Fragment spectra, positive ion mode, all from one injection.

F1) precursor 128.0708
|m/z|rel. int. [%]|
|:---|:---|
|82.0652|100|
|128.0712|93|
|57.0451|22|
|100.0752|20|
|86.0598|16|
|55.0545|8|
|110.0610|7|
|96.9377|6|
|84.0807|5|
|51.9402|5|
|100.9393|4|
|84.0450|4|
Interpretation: Ion formula C6H10NO2+; adduct and structure open. Likely class: Carboxylic acids and derivatives. Confidence 1.00. RT 4 s. Energy setting: 32.
Fragment ions: 128.0712: C6H10NO2+ precursor; 110.0610: C6H8NO+ (H2O lost); 100.0752: C5H10NO+ (CO lost); 86.0598: C4H8NO+ (C2H2O lost); 84.0807: C5H10N+ (CO2 lost); 84.0450: C4H6NO+ (C2H4O lost); 82.0652: C5H8N+ (CH2O2 lost); 55.0545: C4H7+ (C2H3NO2 lost)

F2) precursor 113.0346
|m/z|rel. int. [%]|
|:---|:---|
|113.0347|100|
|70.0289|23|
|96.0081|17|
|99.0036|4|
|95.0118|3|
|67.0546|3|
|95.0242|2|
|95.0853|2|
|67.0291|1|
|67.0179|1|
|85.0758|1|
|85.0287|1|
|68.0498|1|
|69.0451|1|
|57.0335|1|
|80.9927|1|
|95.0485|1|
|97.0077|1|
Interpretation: Likely formula C4H4N2O2 ([M+H]+, ion C4H5N2O2+). Likely class: Diazines. Confidence 0.94. RT 12 s. Energy setting: 32.
Fragment ions: 113.0347: C4H5N2O2+ precursor; 96.0081: C4H2NO2+ (NH3 lost); 95.0242: C4H3N2O+ (H2O lost); 70.0289: C3H4NO+ (HNCO lost); 69.0451: C3H5N2+ (CO2 lost); 67.0291: C3H3N2+ (CH2O2 lost); 57.0335: C3H5O+ (CN2O lost)
Ranked candidates for C4H4N2O2 [M+H]+: Uracil, O=c1cc[nH]c(=O)[nH]1, p=0.37; none of these, p=0.63

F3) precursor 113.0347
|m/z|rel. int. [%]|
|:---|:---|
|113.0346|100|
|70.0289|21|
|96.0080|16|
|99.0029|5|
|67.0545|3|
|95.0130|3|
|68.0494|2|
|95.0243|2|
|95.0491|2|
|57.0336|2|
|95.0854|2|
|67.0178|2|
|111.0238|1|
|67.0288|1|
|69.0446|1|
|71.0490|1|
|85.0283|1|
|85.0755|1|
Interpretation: Likely formula C4H4N2O2 ([M+H]+, ion C4H5N2O2+). Likely class: Diazines. Confidence 0.92. RT 16 s. Energy setting: 32.
Fragment ions: 113.0346: C4H5N2O2+ precursor; 96.0080: C4H2NO2+ (NH3 lost); 95.0243: C4H3N2O+ (H2O lost); 70.0289: C3H4NO+ (HNCO lost); 69.0446: C3H5N2+ (CO2 lost); 67.0288: C3H3N2+ (CH2O2 lost); 57.0336: C3H5O+ (CN2O lost)
Ranked candidates for C4H4N2O2 [M+H]+: Uracil, O=c1cc[nH]c(=O)[nH]1, p=0.36; none of these, p=0.64

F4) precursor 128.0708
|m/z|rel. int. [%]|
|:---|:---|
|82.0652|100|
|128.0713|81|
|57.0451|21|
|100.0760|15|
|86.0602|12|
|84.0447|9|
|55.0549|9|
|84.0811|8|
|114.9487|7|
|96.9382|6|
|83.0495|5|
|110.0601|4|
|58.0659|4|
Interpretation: Ion formula C6H10NO2+; adduct and structure open. Confidence 0.99. RT 18 s. Energy setting: 32.
Fragment ions: 128.0713: C6H10NO2+ precursor; 110.0601: C6H8NO+ (H2O lost); 100.0760: C5H10NO+ (CO lost); 86.0602: C4H8NO+ (C2H2O lost); 84.0811: C5H10N+ (CO2 lost); 84.0447: C4H6NO+ (C2H4O lost); 83.0495: C5H7O+ (CH3NO lost); 82.0652: C5H8N+ (CH2O2 lost); 58.0659: C3H8N+ (C3H2O2 lost); 55.0549: C4H7+ (C2H3NO2 lost)
Ranked candidates: 2,3,4,5-tetrahydropyridine-2-carboxylic acid, O=C(O)C1CCCC=N1 as [M+H]+, p=0.12; O=C(O)C1CCC(O)CN1 as [M+H-H2O]+, p=0.06; Allysine, NC(CCCC=O)C(=O)O as [M+H-H2O]+, p=0.04; none of these, p=0.78

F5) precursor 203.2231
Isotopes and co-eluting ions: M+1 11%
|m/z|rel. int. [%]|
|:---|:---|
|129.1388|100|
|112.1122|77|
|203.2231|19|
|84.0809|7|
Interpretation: Ion formula C10H27N4+; adduct and structure open. Likely class: Organonitrogen compounds. Confidence 1.00. RT 25 s. Energy setting: 32.
Fragment ions: 203.2231: C10H27N4+ precursor; 129.1388: C7H17N2+ (C3H10N2 lost); 84.0809: C5H10N+ (C5H17N3 lost)

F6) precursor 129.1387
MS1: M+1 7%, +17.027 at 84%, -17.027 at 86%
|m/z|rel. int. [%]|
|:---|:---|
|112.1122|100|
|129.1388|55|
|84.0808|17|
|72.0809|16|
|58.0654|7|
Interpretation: Ion formula C7H17N2+; adduct and structure open. Likely class: Organonitrogen compounds. May be an in-source fragment. Confidence 1.00. RT 25 s. Energy setting: 32.
Fragment ions: 129.1388: C7H17N2+ precursor; 112.1122: C7H14N+ (NH3 lost); 84.0808: C5H10N+ (C2H7N lost); 72.0809: C4H10N+ (C3H7N lost); 58.0654: C3H8N+ (C4H9N lost)

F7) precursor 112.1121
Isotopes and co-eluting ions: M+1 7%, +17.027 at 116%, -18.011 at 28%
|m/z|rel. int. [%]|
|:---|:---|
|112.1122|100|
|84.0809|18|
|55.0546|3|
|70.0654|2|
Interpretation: Ion formula C7H14N+; adduct and structure open. Confidence 1.00. RT 25 s. Energy setting: 32.
Fragment ions: 112.1122: C7H14N+ precursor; 84.0809: C5H10N+ (C2H4 lost); 70.0654: C4H8N+ (C3H6 lost); 55.0546: C4H7+ (C3H7N lost)
Ranked candidates for C7H14N [M]+: 4-azoniaspiro[3.4]octane, C1CC[N+]2(C1)CCC2, p=0.15; none of these, p=0.85

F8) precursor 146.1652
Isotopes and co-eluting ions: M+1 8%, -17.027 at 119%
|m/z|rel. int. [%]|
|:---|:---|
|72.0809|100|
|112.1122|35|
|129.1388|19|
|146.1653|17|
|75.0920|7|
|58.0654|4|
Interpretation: spermidine, C7H19N3, [M+H]+, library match (level 2). SMILES NCCCCNCCCN. RT 25 s. Energy setting: 32.
Fragment ions: 146.1653: C7H20N3+ precursor; 129.1388: C7H17N2+ (NH3 lost); 75.0920: C3H11N2+ (C4H9N lost); 72.0809: C4H10N+ (C3H10N2 lost); 58.0654: C3H8N+ (C4H12N2 lost)

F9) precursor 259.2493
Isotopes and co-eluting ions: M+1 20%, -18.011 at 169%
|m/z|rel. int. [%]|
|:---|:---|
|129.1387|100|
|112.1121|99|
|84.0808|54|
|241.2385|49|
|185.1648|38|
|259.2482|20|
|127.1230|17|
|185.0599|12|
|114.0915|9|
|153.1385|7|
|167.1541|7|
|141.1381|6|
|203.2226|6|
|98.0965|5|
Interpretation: Likely formula C13H30N4O ([M+H]+, ion C13H31N4O+). Confidence 0.92. RT 26 s. Energy setting: 32.
Fragment ions: 259.2482: C13H31N4O+ precursor; 241.2385: C13H29N4+ (H2O lost); 203.2226: C10H27N4+ (C3H4O lost); 185.1648: C10H21N2O+ (C3H10N2 lost); 167.1541: C10H19N2+ (C3H12N2O lost); 141.1381: C8H17N2+ (C5H14N2O lost); 129.1387: C7H17N2+ (C6H14N2O lost); 127.1230: C7H15N2+ (C6H16N2O lost); 114.0915: C6H12NO+ (C7H19N3 lost); 112.1121: C7H14N+ (C6H17N3O lost); 98.0965: C6H12N+ (C7H19N3O lost); 84.0808: C5H10N+ (C8H21N3O lost)
Ranked candidates for C13H30N4O [M+H]+: CC(=O)CNCCCNCCCCNCCCN, p=0.44; N-[3-[4-(3-aminopropylamino)butylamino]propyl]propanamide, CCC(=O)NCCCNCCCCNCCCN (in silico), p=0.04; none of these, p=0.52

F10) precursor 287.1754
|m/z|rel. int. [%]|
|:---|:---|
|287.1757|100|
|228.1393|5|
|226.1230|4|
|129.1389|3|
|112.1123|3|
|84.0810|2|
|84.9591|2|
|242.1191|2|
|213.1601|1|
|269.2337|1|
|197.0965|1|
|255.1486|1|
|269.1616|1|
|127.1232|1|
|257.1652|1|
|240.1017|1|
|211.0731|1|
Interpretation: Tentative composition C17H23N2O2+. Confidence 0.77. RT 26 s. Energy setting: 32.
Fragment ions: 287.1757: C17H23N2O2+ precursor; 257.1652: C16H21N2O+ (CH2O lost); 255.1486: C16H19N2O+ (CH4O lost); 228.1393: C15H18NO+ (C2H5NO lost); 226.1230: C15H16NO+ (C2H7NO lost); 197.0965: C14H13O+ (C3H10N2O lost); 129.1389: C7H17N2+ (C10H6O2 lost); 127.1232: C7H15N2+ (C10H8O2 lost); 112.1123: C7H14N+ (C10H9NO2 lost); 84.0810: C5H10N+

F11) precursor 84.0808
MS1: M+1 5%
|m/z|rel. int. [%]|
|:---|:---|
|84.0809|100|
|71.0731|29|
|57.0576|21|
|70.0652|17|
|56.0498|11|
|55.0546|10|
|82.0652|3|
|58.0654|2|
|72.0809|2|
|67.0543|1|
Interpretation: Ion formula C5H10N+; adduct and structure open. May be an in-source fragment. Confidence 0.95. RT 26 s. Energy setting: 32.
Fragment ions: 84.0809: C5H10N+ precursor; 70.0652: C4H8N+ (CH2 lost); 67.0543: C5H7+ (NH3 lost); 58.0654: C3H8N+ (C2H2 lost); 56.0498: C3H6N+ (C2H4 lost); 55.0546: C4H7+ (CH3N lost)

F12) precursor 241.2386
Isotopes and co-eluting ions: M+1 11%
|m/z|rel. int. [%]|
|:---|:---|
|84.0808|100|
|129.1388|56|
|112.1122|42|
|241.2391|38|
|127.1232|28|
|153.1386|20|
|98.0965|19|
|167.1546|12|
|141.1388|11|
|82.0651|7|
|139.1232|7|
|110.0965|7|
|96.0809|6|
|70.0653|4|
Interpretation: Ion formula C13H29N4+; adduct and structure open. Confidence 0.98. RT 26 s. Energy setting: 32.
Fragment ions: 241.2391: C13H29N4+ precursor; 167.1546: C10H19N2+ (C3H10N2 lost); 153.1386: C9H17N2+ (C4H12N2 lost); 141.1388: C8H17N2+ (C5H12N2 lost); 139.1232: C8H15N2+ (C5H14N2 lost); 129.1388: C7H17N2+ (C6H12N2 lost); 127.1232: C7H15N2+ (C6H14N2 lost); 112.1122: C7H14N+ (C6H15N3 lost); 110.0965: C7H12N+ (C6H17N3 lost); 98.0965: C6H12N+ (C7H17N3 lost); 96.0809: C6H10N+ (C7H19N3 lost); 84.0808: C5H10N+ (C8H19N3 lost); 82.0651: C5H8N+ (C8H21N3 lost); 70.0653: C4H8N+ (C9H21N3 lost)

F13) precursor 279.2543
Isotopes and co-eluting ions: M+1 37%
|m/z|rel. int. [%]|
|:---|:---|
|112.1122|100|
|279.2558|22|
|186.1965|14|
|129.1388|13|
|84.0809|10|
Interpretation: Ion formula C16H31N4+; adduct and structure open. Confidence 0.99. RT 28 s. Energy setting: 32.
Fragment ions: 279.2558: C16H31N4+ precursor; 186.1965: C10H24N3+ (C6H7N lost); 129.1388: C7H17N2+ (C9H14N2 lost); 112.1122: C7H14N+ (C9H17N3 lost); 84.0809: C5H10N+ (C11H21N3 lost)
Ranked candidates for C16H30N4 [M+H]+: N-(3-aminopropyl)-N'-(3-anilinopropyl)butane-1,4-diamine, NCCCNCCCCNCCCNc1ccccc1, p=0.19; none of these, p=0.81

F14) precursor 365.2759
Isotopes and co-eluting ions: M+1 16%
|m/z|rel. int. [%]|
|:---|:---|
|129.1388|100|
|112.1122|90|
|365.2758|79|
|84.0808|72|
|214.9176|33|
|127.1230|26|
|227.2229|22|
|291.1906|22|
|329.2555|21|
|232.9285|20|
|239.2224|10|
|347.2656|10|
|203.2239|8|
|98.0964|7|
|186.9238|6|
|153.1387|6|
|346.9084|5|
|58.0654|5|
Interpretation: Likely formula C16H36N4O5 ([M+H]+, ion C16H37N4O5+). Confidence 0.97. RT 29 s. Energy setting: 32.
Fragment ions: 365.2758: C16H37N4O5+ precursor; 347.2656: C16H35N4O4+ (H2O lost); 329.2555: C16H33N4O3+ (2 H2O lost); 291.1906: C13H27N2O5+ (C3H10N2 lost); 239.2224: C13H27N4+ (C3H10O5 lost); 227.2229: C12H27N4+ (C4H10O5 lost); 203.2239: C10H27N4+ (C6H10O5 lost); 153.1387: C9H17N2+; 129.1388: C7H17N2+; 127.1230: C7H15N2+; 112.1122: C7H14N+; 98.0964: C6H12N+; 84.0808: C5H10N+; 58.0654: C3H8N+

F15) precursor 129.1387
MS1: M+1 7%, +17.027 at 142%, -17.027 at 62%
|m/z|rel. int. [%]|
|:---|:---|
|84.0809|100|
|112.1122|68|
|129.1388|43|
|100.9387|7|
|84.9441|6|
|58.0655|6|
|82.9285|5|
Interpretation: Ion formula C7H17N2+; adduct and structure open. May be an in-source fragment. Confidence 0.98. RT 33 s. Energy setting: 32.
Fragment ions: 129.1388: C7H17N2+ precursor; 112.1122: C7H14N+ (NH3 lost); 84.0809: C5H10N+ (C2H7N lost); 58.0655: C3H8N+ (C4H9N lost)

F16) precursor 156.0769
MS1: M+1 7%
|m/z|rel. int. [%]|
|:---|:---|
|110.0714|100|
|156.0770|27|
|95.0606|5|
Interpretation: Ion formula C6H10N3O2+; adduct and structure open. Likely class: Carboxylic acids and derivatives. May be an in-source fragment. Confidence 1.00. RT 34 s. Energy setting: 32.
Fragment ions: 156.0770: C6H10N3O2+ precursor; 110.0714: C5H8N3+ (CH2O2 lost); 95.0606: C5H7N2+ (CH3NO2 lost)

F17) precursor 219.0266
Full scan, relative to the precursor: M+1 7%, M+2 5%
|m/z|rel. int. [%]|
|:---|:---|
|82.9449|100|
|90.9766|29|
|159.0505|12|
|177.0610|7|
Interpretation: No confident match or formula. RT 36 s. Energy setting: 32.

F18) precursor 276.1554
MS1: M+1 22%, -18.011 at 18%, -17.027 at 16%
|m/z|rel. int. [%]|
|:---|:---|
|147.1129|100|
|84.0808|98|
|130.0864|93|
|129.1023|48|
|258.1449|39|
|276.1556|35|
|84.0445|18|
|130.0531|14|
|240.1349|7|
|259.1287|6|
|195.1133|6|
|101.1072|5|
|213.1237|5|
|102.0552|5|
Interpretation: Ion formula C11H22N3O5+; adduct and structure open. Likely class: Carboxylic acids and derivatives. Confidence 1.00. RT 38 s. Energy setting: 32.
Fragment ions: 276.1556: C11H22N3O5+ precursor; 259.1287: C11H19N2O5+ (NH3 lost); 258.1449: C11H20N3O4+ (H2O lost); 240.1349: C11H18N3O3+ (2 H2O lost); 213.1237: C10H17N2O3+ (CH5NO2 lost); 195.1133: C10H15N2O2+ (CH7NO3 lost); 147.1129: C6H15N2O2+ (C5H7NO3 lost); 130.0864: C6H12NO2+ (C5H10N2O3 lost); 130.0531: C8H6N2+•; 129.1023: C6H13N2O+ (C5H9NO4 lost); 102.0552: C4H8NO2+ (C7H14N2O3 lost); 101.1072: C5H13N2+ (C6H9NO5 lost); 84.0808: C5H10N+ (C6H12N2O5 lost); 84.0445: C4H6NO+ (C7H16N2O4 lost)

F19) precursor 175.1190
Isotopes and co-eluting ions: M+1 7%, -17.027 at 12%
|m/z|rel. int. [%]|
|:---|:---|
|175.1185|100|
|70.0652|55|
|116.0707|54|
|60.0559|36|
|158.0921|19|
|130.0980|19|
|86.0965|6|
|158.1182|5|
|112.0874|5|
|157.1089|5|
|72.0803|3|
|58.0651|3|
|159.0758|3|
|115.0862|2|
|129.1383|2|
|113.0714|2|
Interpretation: Putatively Arginine (C6H14N4O2, [M+H]+): N=C(N)NCCCC(N)C(=O)O. RT 40 s. Energy setting: 32.
Fragment ions: 175.1185: C6H15N4O2+ precursor; 158.0921: C6H12N3O2+ (NH3 lost); 157.1089: C6H13N4O+ (H2O lost); 130.0980: C5H12N3O+ (CH3NO lost); 116.0707: C5H10NO2+ (CH5N3 lost); 115.0862: C5H11N2O+ (CH4N2O lost); 113.0714: C5H9N2O+ (CH6N2O lost); 112.0874: C5H10N3+ (CH5NO2 lost); 72.0803: C4H10N+ (C2H5N3O2 lost); 70.0652: C4H8N+ (C2H7N3O2 lost)

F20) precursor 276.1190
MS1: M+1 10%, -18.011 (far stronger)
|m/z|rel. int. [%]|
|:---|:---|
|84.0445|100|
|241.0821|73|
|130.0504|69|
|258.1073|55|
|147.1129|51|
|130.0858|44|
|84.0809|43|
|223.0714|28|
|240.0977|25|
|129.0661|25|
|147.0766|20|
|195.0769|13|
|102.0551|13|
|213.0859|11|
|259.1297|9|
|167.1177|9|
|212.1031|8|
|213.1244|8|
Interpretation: Ion formula C10H18N3O6+; adduct and structure open. Likely class: Carboxylic acids and derivatives. Confidence 1.00. RT 41 s. Energy setting: 32.
Fragment ions: 241.0821: C10H13N2O5+ (H2O + NH3 lost); 240.0977: C10H14N3O4+ (2 H2O lost); 223.0714: C10H11N2O4+ (2 H2O + NH3 lost); 212.1031: C9H14N3O3+ (CH2O2 + H2O lost); 195.0769: C9H11N2O3+ (CH7NO3 lost); 167.1177: C9H15N2O+ (CH3NO5 lost); 147.1129: C6H15N2O2+ (C4H3NO4 lost); 147.0766: C5H11N2O3+ (C5H7NO3 lost); 130.0858: C6H12NO2+ (C4H6N2O4 lost); 130.0504: C5H8NO3+ (C5H10N2O3 lost); 129.0661: C5H9N2O2+ (C5H9NO4 lost); 102.0551: C4H8NO2+ (C6H10N2O4 lost); 84.0809: C5H10N+ (C5H8N2O6 lost); 84.0445: C4H6NO+ (C6H12N2O5 lost)

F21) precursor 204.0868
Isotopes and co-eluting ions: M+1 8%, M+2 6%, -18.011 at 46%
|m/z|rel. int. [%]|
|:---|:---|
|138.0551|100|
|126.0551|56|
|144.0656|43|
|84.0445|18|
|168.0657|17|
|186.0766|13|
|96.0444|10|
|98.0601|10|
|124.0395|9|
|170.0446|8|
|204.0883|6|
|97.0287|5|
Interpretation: Ion formula C8H14NO5+; adduct and structure open. Likely class: Organooxygen compounds. Confidence 1.00. RT 41 s. Energy setting: 32.
Fragment ions: 204.0883: C8H14NO5+ precursor; 186.0766: C8H12NO4+ (H2O lost); 170.0446: C7H8NO4+ (CH6O lost); 168.0657: C8H10NO3+ (2 H2O lost); 144.0656: C6H10NO3+ (C2H4O2 lost); 138.0551: C7H8NO2+ (CH6O3 lost); 126.0551: C6H8NO2+ (C2H6O3 lost); 124.0395: C6H6NO2+ (C2H8O3 lost); 98.0601: C5H8NO+ (C3H6O4 lost); 97.0287: C5H5O2+ (C3H9NO3 lost); 96.0444: C5H6NO+ (C3H8O4 lost); 84.0445: C4H6NO+ (C4H8O4 lost)

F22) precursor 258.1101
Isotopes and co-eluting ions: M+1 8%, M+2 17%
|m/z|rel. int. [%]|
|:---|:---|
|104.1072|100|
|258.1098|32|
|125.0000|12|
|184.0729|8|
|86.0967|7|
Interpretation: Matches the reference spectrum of Glycero-3-phosphocholine. Formula C8H20NO6P, ion [M+H]+, structure C[N+](C)(C)CCOP(=O)([O-])OCC(O)CO. (Lipids and lipid-like molecules > Glycerophospholipids). RT 42 s. Energy setting: 32.
Fragment ions: 258.1098: C8H21NO6P+ precursor; 184.0729: C5H15NO4P+ (C3H6O2 lost); 125.0000: C2H6O4P+ (C6H15NO2 lost); 104.1072: C5H14NO+ (C3H7O5P lost); 86.0967: C5H12N+ (C3H9O6P lost)

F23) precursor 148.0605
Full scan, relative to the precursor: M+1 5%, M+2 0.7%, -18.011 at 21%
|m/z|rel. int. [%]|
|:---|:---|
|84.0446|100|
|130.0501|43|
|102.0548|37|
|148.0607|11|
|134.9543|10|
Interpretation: Best structure, with high confidence: glutamic acid, NC(CCC(=O)O)C(=O)O (C5H9NO4, [M+H]+). Likely class: Carboxylic acids and derivatives. Confidence 0.93. RT 42 s. Energy setting: 32.
Fragment ions: 148.0607: C5H10NO4+ precursor; 130.0501: C5H8NO3+ (H2O lost); 102.0548: C4H8NO2+ (CH2O2 lost); 84.0446: C4H6NO+ (CH2O2 + H2O lost)
Ranked candidates for C5H9NO4 [M+H]+: glutamic acid, NC(CCC(=O)O)C(=O)O, p=0.93; none of these, p=0.07

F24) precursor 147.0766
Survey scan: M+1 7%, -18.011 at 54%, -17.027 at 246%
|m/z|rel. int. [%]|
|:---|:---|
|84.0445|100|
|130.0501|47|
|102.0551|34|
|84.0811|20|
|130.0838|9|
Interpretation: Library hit: Glutamine; C5H10N2O3; [M+H]+; N=C(O)CCC(N)C(=O)O. Compound class: Carboxylic acids and derivatives. Possibly an in-source product of F20. RT 42 s. Energy setting: 32.
Fragment ions: 130.0501: C5H8NO3+ (NH3 lost); 102.0551: C4H8NO2+ (CH3NO lost); 84.0445: C4H6NO+ (CH5NO2 lost)

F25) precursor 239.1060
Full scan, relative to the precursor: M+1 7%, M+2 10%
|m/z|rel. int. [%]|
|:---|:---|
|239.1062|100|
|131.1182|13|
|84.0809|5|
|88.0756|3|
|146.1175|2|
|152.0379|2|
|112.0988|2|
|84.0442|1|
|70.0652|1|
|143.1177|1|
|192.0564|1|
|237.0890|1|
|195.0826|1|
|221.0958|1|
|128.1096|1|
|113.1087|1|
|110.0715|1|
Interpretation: C8H18N2O4S, [M+H]+: 4-(2-Hydroxyethyl)-1-piperazineethanesulfonic acid or an isomer (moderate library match). O=S(=O)([O-])CCN1CC[NH+](CCO)CC1. (Organoheterocyclic compounds > Diazinanes). RT 42 s. Energy setting: 32.
Fragment ions: 239.1062: C8H19N2O4S+ precursor; 221.0958: C8H17N2O3S+ (H2O lost); 152.0379: C4H10NO3S+ (C4H9NO lost); 143.1177: C7H15N2O+ (CH4O3S lost); 131.1182: C6H15N2O+ (C2H4O3S lost); 88.0756: C4H10NO+ (C4H9NO3S lost); 84.0809: C5H10N+ (C3H9NO4S lost); 70.0652: C4H8N+ (C4H11NO4S lost)

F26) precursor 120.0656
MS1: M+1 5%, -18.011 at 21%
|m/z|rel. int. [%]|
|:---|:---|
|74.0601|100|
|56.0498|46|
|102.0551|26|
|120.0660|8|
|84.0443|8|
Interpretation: Ion formula C4H10NO3+; adduct and structure open. Likely class: Carboxylic acids and derivatives. Confidence 1.00. RT 43 s. Energy setting: 32.
Fragment ions: 120.0660: C4H10NO3+ precursor; 102.0551: C4H8NO2+ (H2O lost); 84.0443: C4H6NO+ (2 H2O lost); 74.0601: C3H8NO+ (CH2O2 lost); 56.0498: C3H6N+ (CH2O2 + H2O lost)

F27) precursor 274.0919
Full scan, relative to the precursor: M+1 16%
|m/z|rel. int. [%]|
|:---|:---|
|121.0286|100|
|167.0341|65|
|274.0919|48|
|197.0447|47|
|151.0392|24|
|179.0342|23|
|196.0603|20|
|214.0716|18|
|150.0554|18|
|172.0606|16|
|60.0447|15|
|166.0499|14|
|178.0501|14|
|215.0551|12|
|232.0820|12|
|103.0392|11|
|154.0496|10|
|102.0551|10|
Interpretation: Ion formula C11H16NO7+; adduct and structure open. Likely class: Organooxygen compounds. Confidence 1.00. RT 43 s. Energy setting: 32.
Fragment ions: 274.0919: C11H16NO7+ precursor; 232.0820: C9H14NO6+ (C2H2O lost); 215.0551: C9H11O6+ (C2H5NO lost); 214.0716: C9H12NO5+ (C2H4O2 lost); 197.0447: C9H9O5+ (C2H7NO2 lost); 196.0603: C9H10NO4+ (C2H6O3 lost); 179.0342: C9H7O4+ (C2H9NO3 lost); 178.0501: C9H8NO3+ (C2H8O4 lost); 172.0606: C7H10NO4+ (C4H6O3 lost); 167.0341: C8H7O4+ (C3H9NO3 lost); 166.0499: C8H8NO3+ (C3H8O4 lost); 154.0496: C7H8NO3+ (C4H8O4 lost); 151.0392: C8H7O3+ (C3H9NO4 lost); 150.0554: C8H8NO2+ (C3H8O5 lost); 121.0286: C7H5O2+ (C4H11NO5 lost); 103.0392: C4H7O3+ (C7H9NO4 lost); 102.0551: C4H8NO2+ (C7H8O5 lost); 60.0447: C2H6NO+

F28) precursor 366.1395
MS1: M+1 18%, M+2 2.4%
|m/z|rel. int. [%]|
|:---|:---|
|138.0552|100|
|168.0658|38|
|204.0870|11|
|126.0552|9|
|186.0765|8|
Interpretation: Ion formula C14H24NO10+; adduct and structure open. Likely class: Organooxygen compounds. Confidence 1.00. RT 43 s. Energy setting: 32.
Fragment ions: 204.0870: C8H14NO5+ (C6H10O5 lost); 186.0765: C8H12NO4+ (C6H12O6 lost); 168.0658: C8H10NO3+ (C6H14O7 lost); 138.0552: C7H8NO2+; 126.0552: C6H8NO2+

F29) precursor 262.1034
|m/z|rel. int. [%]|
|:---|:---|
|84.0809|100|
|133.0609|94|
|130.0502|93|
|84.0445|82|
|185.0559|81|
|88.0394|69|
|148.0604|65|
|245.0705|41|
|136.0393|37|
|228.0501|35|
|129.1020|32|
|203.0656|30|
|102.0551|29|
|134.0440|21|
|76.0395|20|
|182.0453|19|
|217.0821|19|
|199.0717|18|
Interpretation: Likely formula C9H15N3O6 ([M+H]+, ion C9H16N3O6+). Confidence 0.98. RT 44 s. Energy setting: 32.
Fragment ions: 217.0821: C8H13N2O5+ (CH3NO lost); 203.0656: C7H11N2O5+ (C2H5NO lost); 199.0717: C8H11N2O4+ (CH5NO2 lost); 185.0559: C7H9N2O4+ (C2H7NO2 lost); 182.0453: C8H8NO4+ (CH8N2O2 lost); 148.0604: C5H10NO4+ (C4H6N2O2 lost); 136.0393: C7H6NO2+ (C2H10N2O4 lost); 134.0440: C4H8NO4+ (C5H8N2O2 lost); 133.0609: C4H9N2O3+ (C5H7NO3 lost); 130.0502: C5H8NO3+ (C4H8N2O3 lost); 129.1020: C6H13N2O+ (C3H3NO5 lost); 102.0551: C4H8NO2+ (C5H8N2O4 lost); 88.0394: C3H6NO2+ (C6H10N2O4 lost); 84.0809: C5H10N+ (C4H6N2O6 lost); 84.0445: C4H6NO+ (C5H10N2O5 lost); 76.0395: C2H6NO2+ (C7H10N2O4 lost)

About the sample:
Sample origin: Homo sapiens
Acquired on: Thermo Q Exactive HF-X Orbitrap
Preparation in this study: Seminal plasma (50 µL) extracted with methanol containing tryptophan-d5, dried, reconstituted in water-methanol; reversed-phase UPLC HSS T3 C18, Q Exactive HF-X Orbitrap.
Material: seminal plasma
Clinical group: low semen quality
Birth outcome: Live birth
This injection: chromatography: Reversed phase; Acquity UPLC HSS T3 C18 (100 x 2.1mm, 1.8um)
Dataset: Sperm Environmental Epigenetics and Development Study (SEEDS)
